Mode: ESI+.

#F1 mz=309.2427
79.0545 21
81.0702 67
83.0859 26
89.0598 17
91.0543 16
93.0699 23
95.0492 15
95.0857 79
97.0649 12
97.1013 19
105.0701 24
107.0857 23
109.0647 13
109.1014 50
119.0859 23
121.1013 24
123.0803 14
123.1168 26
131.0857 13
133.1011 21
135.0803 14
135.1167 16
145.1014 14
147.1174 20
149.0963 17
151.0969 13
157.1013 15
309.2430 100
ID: Composition C19H33O3+; not identified further. Estimated probability 1.00. It comes off at 10.3 min.
Fragment ions: 79.0545 C6H7+; 81.0702 C6H9+; 83.0859 C6H11+; 91.0543 C7H7+; 93.0699 C7H9+; 95.0492 C6H7O+; 95.0857 C7H11+; 97.0649 C6H9O+; 97.1013 C7H13+; 105.0701 C8H9+; 107.0857 C8H11+; 109.0647 C7H9O+; 109.1014 C8H13+; 119.0859 C9H11+; 121.1013 C9H13+; 123.0803 C8H11O+; 123.1168 C9H15+; 131.0857 C10H11+; 133.1011 C10H13+; 135.0803 C9H11O+; 135.1167 C10H15+; 145.1014 C11H13+; 147.1174 C11H15+; 149.0963 C10H13O+; 157.1013 C12H13+; 309.2430 C19H33O3+ precursor

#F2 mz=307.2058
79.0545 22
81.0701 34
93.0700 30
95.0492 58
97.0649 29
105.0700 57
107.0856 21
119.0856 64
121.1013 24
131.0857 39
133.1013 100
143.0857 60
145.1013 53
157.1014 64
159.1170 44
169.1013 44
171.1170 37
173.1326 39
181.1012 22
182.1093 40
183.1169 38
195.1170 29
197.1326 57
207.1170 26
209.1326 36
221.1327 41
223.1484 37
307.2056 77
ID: Ion formula probably C22H27O+. Estimated probability 0.81. It comes off at 10.3 min.
Fragment ions: 79.0545 C6H7+; 81.0701 C6H9+; 93.0700 C7H9+; 95.0492 C6H7O+; 97.0649 C6H9O+; 105.0700 C8H9+; 107.0856 C8H11+; 119.0856 C9H11+; 121.1013 C9H13+; 131.0857 C10H11+; 133.1013 C10H13+; 143.0857 C11H11+; 145.1013 C11H13+; 157.1014 C12H13+; 159.1170 C12H15+; 169.1013 C13H13+; 171.1170 C13H15+; 173.1326 C13H17+; 181.1012 C14H13+; 182.1093 C14H14+•; 183.1169 C14H15+; 195.1170 C15H15+; 197.1326 C15H17+; 207.1170 C16H15+; 209.1326 C16H17+ (C6H10O lost); 221.1327 C17H17+ (C5H10O lost); 223.1484 C17H19+ (C5H8O lost); 307.2056 C22H27O+ precursor

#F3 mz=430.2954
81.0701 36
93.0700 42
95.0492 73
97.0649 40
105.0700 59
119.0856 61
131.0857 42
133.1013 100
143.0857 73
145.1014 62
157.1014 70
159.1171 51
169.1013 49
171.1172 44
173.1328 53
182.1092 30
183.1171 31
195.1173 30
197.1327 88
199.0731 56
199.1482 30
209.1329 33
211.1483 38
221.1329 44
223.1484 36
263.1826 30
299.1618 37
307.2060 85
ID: Composition C26H40NO4+; not identified further. Estimated probability 0.96. It comes off at 10.3 min.
Fragment ions: 81.0701 C6H9+; 93.0700 C7H9+; 95.0492 C6H7O+; 97.0649 C6H9O+; 105.0700 C8H9+; 119.0856 C9H11+; 131.0857 C10H11+; 133.1013 C10H13+; 143.0857 C11H11+; 145.1014 C11H13+; 157.1014 C12H13+; 159.1171 C12H15+; 169.1013 C13H13+; 171.1172 C13H15+; 173.1328 C13H17+; 182.1092 C14H14+•; 183.1171 C14H15+; 195.1173 C15H15+; 197.1327 C15H17+; 199.1482 C15H19+; 209.1329 C16H17+; 211.1483 C16H19+; 221.1329 C17H17+; 223.1484 C17H19+

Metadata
Source given for the study: Ocean Environmental Samples
Mass spectrometer: Q Exactive
Method: Q Exactive
Title: 220420 EcoHABMBARI0421 EnvMetabOrbi
Repository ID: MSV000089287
